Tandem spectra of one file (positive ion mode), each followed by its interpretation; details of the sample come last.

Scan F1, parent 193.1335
strong (>30%): 193.133 [C11H17N2O+ (precursor)]
medium (5-30%): 105.070 [C8H9+ (loss of C3H8N2O)] 109.065 [C7H9O+ (loss of C4H8N2)] 151.087 [C8H11N2O+ (loss of C3H6)]
weak (<5%): 91.054 94.065 108.081 [C7H10N+ (loss of C4H7NO)] 120.081 123.092 134.096 [C9H12N+ (loss of C2H5NO)] 137.071 [C7H9N2O+ (loss of C4H8)] 137.108 148.112 150.079 [C8H10N2O+•] 150.128 [C10H16N+ (loss of HNCO)] 151.112 [C10H15O+ (loss of CH2N2)] 165.139 [C10H17N2+ (loss of CO)] 176.144
Interpretation: Likely formula C11H16N2O ([M+H]+, ion C11H17N2O+). Confidence 0.95. RT 148 s.

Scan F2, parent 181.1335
strong (>30%): 181.134 [C10H17N2O+ (precursor)]
medium (5-30%): 123.092 [C7H11N2+ (loss of C3H6O)] 136.112 [C9H14N+ (loss of CH3NO)] 139.087 [C7H11N2O+ (loss of C3H6)] 164.107 [C10H14NO+ (loss of NH3)]
weak (<5%): 80.050 [C5H6N+] 85.076 [C4H9N2+ (loss of C6H8O)] 111.092 [C6H11N2+ (loss of C4H6O)] 111.968 122.096 [C8H12N+ (loss of C2H5NO)] 123.081 [C8H11O+ (loss of C2H6N2)] 125.071 [C6H9N2O+ (loss of C4H8)] 129.979 138.079 [C7H10N2O+•] 139.123 [C8H15N2+ (loss of C2H2O)] 146.097 [C10H12N+ (loss of H2O + NH3)] 153.139 [C9H17N2+ (loss of CO)] 164.143
Interpretation: Ion formula C10H17N2O+; adduct and structure open. Confidence 0.97. RT 151 s.

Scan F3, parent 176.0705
strong (>30%): 130.065 [C9H8N+ (loss of CH2O2)]
medium (5-30%): 176.070 [C10H10NO2+ (precursor)]
Interpretation: Likely formula C10H9NO2 ([M+H]+, ion C10H10NO2+). Confidence 0.99. RT 152 s.
Possible structures for C10H9NO2 [M+H]+ (probability): 0.30 Indole-3-acetic acid, O=C(O)Cc1c[nH]c2ccccc12; 0.70 something else

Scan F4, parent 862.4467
strong (>30%): 120.081 [C8H10N+] 169.134 [C9H17N2O+] 197.128 [C10H17N2O2+] 217.134 [C13H17N2O+] 226.119 [C10H16N3O3+] 245.129 [C14H17N2O2+] 355.161 372.188 862.446 [C43H60N9O10+ (precursor)]
medium (5-30%): 115.087 [C5H11N2O+] 198.124 [C9H16N3O2+] 257.123 326.185 344.197 [C19H26N3O3+] 392.197 463.271 491.264 519.257
Interpretation: Likely formula C43H59N9O10 ([M+H]+, ion C43H60N9O10+). Confidence 0.94. RT 153 s.
Possible structures for C43H59N9O10 [M+H]+ (probability): 0.21 CC(C)C(N)C(=O)N1CCCC1C(=O)NC(Cc1ccccc1)C(=O)NC(Cc1ccccc1)C(=O)N1CCCC1C(=O)NC(CCC(N)=O)C(=O)NC(CCC(N)=O)C(=O)O (in silico); 0.79 something else

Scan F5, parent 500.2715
strong (>30%): 86.096 [C5H12N+] 117.066 [C4H9N2O2+] 132.102 [C6H14NO2+] 145.061 [C5H9N2O3+] 197.128 [C10H17N2O2+] 225.124 [C11H17N2O3+] 351.166 [C16H23N4O5+] 369.177 [C16H25N4O6+]
medium (5-30%): 99.055 [C4H7N2O+] 129.102 [C6H13N2O+] 155.118 [C8H15N2O+] 185.129 [C9H17N2O2+] 219.134 [C9H19N2O4+] 258.145 [C11H20N3O4+] 276.156 [C11H22N3O5+] 341.182 [C15H25N4O5+] 436.256 [C21H34N5O5+ (loss of CH2O2 + H2O)] 482.267
Interpretation: Likely formula C22H37N5O8 ([M+H]+, ion C22H38N5O8+). Confidence 0.99. RT 153 s.

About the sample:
Species: Homo sapiens
Instrument: Q Exactive
Method: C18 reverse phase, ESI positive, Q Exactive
Material: tooth powder
Clinical group: no disease reported
Extract: methanol-water (1:1)
Data set: phase2 1000 teeth
Tags: Teeth, Stains
MassIVE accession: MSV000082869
